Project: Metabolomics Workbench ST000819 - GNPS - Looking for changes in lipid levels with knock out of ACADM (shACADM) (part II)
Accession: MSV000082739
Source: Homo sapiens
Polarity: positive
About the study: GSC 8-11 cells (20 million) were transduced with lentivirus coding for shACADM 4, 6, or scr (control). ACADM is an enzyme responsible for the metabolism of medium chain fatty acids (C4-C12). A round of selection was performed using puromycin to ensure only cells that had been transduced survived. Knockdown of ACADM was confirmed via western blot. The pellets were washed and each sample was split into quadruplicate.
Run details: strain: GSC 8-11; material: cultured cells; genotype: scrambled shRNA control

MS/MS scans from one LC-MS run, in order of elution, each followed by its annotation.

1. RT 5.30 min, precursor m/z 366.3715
'57.0734' '0.02'
'69.0717' '0.03'
'81.0718' '0.02'
'83.0864' '0.04'
'95.0855' '0.03' C7H11+
'97.1019' '0.04' C7H13+
'111.1175' '0.02' C8H15+
'121.1012' '0.03' C9H13+
'128.1074' '0.02' C7H14NO+
'135.1165' '0.04' C10H15+
'149.1318' '0.03' C11H17+
'163.1474' '0.02' C12H19+
'268.2631' '0.02' C17H34NO+ (loss of C7H14)
'282.2792' '0.02' C18H36NO+ (loss of C6H12)
'296.2938' '0.02' C19H38NO+ (loss of C5H10)
'331.3353' '0.14' C24H43+ (loss of H2O + NH3)
'349.3453' '0.30' C24H45O+ (loss of NH3)
'366.3708' '1.00' C24H48NO+ (precursor)
Assignment: The ion is C24H48NO+. Class: Fatty Acyls.

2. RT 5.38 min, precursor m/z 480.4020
'139.0764' '0.03'
'177.0906' '0.13' C11H13O2+
'385.3475' '0.02'
'399.3612' '0.07' C28H47O+ (loss of CH7NO3)
'403.3586' '0.08' C27H47O2+ (loss of C2H7NO2)
'417.3730' '0.07' C28H49O2+ (loss of CH5NO2)
'427.3562' '0.12' C29H47O2+ (loss of 2 H2O + NH3)
'445.3674' '0.53' C29H49O3+ (loss of H2O + NH3)
'463.3778' '1.00' C29H51O4+ (loss of NH3)
'480.4064' '0.19' C29H54NO4+ (precursor)
Assignment: C29H54NO4+; most likely C29H50O4 as [M+NH4]+. No structure assigned.
Structure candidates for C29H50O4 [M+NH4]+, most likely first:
  16% CC1=C(CCC(C)(O)CCCC(C)CCCC(C)CCCC(C)C)C(=O)C2(C)OC2(C)C1=O
  15% Alpha-Tocospiro A, CC(=O)C1(O)C(C)=C(C)C(=O)C12CCC(C)(CCCC(C)CCCC(C)CCCC(C)C)O2
  10% CC1=C(C)C(=O)C2(CCC(C)(O)CCCC(C)CCCC(C)CCCC(C)C)OC2(C)C1=O
  7% CC1=C2CCC(C)(CCCC(C)CCCC(C)CCCC(C)C)OC23OC3(C)C(C)(O)C1=O
  5% CC(=O)C12OC(C)(CCCC(C)CCCC(C)CCCC(C)C)CCC1(O)C(=O)C(C)=C2C
  47% not listed

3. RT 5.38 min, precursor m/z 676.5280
'184.0730' '0.24' C5H15NO4P+
'265.2756' '0.01'
'280.2532' '0.01'
'393.2509' '0.01'
'547.4694' '0.01'
'561.4924' '0.01'
'641.6329' '0.01'
'658.5250' '0.04'
'658.5768' '0.01'
'676.5267' '1.00' C37H75NO7P+ (precursor)
Assignment: Lipid: PC O-29:1 (C37H74NO7P, [M+H]+).

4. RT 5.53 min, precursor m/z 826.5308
'146.9814' '0.01' C2H5NaO4P+
'184.0731' '0.02'
'621.4863' '0.01'
'627.5323' '0.01'
'643.4698' '0.11'
'767.4601' '0.12' C43H69NaO8P+ (loss of C3H9N)
'768.5564' '0.03'
'808.5784' '0.05'
'809.5366' '0.01'
'822.5649' '0.01'
'826.5347' '1.00' C46H78NNaO8P+ (precursor)
Assignment: C46H78NNaO8P+; most likely C46H78NO8P as [M+Na]+. No structure assigned. Class: Glycerophospholipids.

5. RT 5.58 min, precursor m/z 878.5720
'601.5175' '1.00' C39H69O4+
'860.6082' '0.03'
'861.5462' '0.18' C45H82O13P+ (loss of NH3)
'878.5717' '0.28' C45H85NO13P+ (precursor)
Assignment: Lipid: PI 36:3 (C45H81O13P, [M+NH4]+).

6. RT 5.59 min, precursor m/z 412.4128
'88.1126' '0.01' C5H14N+
'153.1312' '0.01'
'212.2376' '0.21' C14H30N+
'227.1990' '0.17' C14H27O2+
'230.2501' '0.07'
'359.3255' '0.01'
'395.2618' '0.01'
'395.3415' '0.02'
'395.3767' '0.02'
'409.2822' '0.01'
'412.4138' '1.00' C26H54NO2+ (precursor)
Assignment: C26H54NO2+; most likely C26H53NO2 as [M+H]+. No structure assigned. Class: Fatty Acyls.
Structure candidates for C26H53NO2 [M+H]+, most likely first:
  14% CCCCCCCCCCCCNCCOC(=O)CCCCCCCCCCC (in silico)
  86% not listed

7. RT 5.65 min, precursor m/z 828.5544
'184.0716' '0.01'
'551.5024' '0.44' C35H67O4+
'623.5084' '0.01'
'645.4869' '0.09'
'769.4735' '0.10'
'770.5577' '0.01'
'811.5292' '0.08' C41H80O13P+ (loss of NH3)
'828.5474' '1.00'
Assignment: Formula only (level 4): ion C41H83NO13P+; adduct uncertain.

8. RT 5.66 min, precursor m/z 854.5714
'577.5165' '1.00' C37H69O4+
'837.5459' '0.16' C43H82O13P+ (loss of NH3)
'854.5677' '0.21' C43H85NO13P+ (precursor)
Assignment: C43H85NO13P+; most likely C43H81O13P as [M+NH4]+. No structure assigned. Class: Glycerophospholipids.

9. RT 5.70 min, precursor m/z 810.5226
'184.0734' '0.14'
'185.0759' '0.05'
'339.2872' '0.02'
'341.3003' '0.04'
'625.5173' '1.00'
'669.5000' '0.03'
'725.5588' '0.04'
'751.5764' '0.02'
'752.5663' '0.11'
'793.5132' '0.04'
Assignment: phosphatidylserine; PS 38:5; C44H76NO10P; [M+H]+. Sum composition; the individual chains are not resolved.

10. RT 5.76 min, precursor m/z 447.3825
'107.0866' '0.01'
'135.0800' '0.08' C9H11O+
'137.0947' '0.01'
'139.0753' '0.01'
'149.0951' '0.01'
'153.0919' '0.01'
'163.0749' '0.06' C10H11O2+
'163.1097' '0.01'
'165.0906' '0.34' C10H13O2+
'181.0854' '0.02' C10H13O3+
'191.1063' '0.01'
'205.1214' '0.01'
'383.3691' '0.01'
'401.3768' '0.03' C28H49O+ (loss of CH2O2)
'405.3718' '0.01'
'429.3722' '0.39' C29H49O2+ (loss of H2O)
'447.3829' '1.00' C29H51O3+ (precursor)
Assignment: C29H51O3+; most likely C29H50O3 as [M+H]+. No structure assigned. Class: Prenol lipids.
Structure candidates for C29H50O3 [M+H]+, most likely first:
  50% Tocopherylquinone, CC1=C(C)C(=O)C(CCC(C)(O)CCCC(C)CCCC(C)CCCC(C)C)=C(C)C1=O
  6% CC1=C(C)C(=O)C2(CCC(C)CCCC(C)CCCC(C)CCCC(C)C)OC2(C)C1=O
  6% CC1=C(C)C2=C(CCC(C)(CCCC(C)CCCC(C)CCCC(C)C)O2)C(C)(O)C1=O
  5% Cc1c(O)c(C)c2c(c1CO)OC(C)(CCCC(C)CCCC(C)CCCC(C)C)CC2
  4% CC1=C(C)C(C)(O)C(=O)C2=C1OC(C)(CCCC(C)CCCC(C)CCCC(C)C)CC2
  29% not listed

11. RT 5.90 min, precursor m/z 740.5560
'184.0732' '0.19' C5H15NO4P+
'313.2751' '0.01'
'314.2774' '0.01'
'315.2763' '0.01'
'551.5096' '0.01'
'557.4590' '0.01'
'597.4888' '0.02' C39H65O4+
'598.4903' '0.03'
'599.4908' '0.25'
'625.5177' '0.01'
'681.4444' '0.01'
'738.1763' '0.01'
'740.5497' '1.00' C42H79NO7P+ (precursor)
Assignment: Level 3: PC O-34:4 | C42H78NO7P | [M+H]+.

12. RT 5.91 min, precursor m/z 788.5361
'184.0734' '0.04' C5H15NO4P+
'589.5237' '0.03'
'603.5338' '0.92' C39H71O4+
'647.5014' '0.28' C36H72O7P+
'730.5382' '0.06' C40H77NO8P+ (loss of C2H2O2)
'788.5381' '1.00' C42H79NO10P+ (precursor)
Assignment: The ion is C42H79NO10P+. Class: Glycerophospholipids.
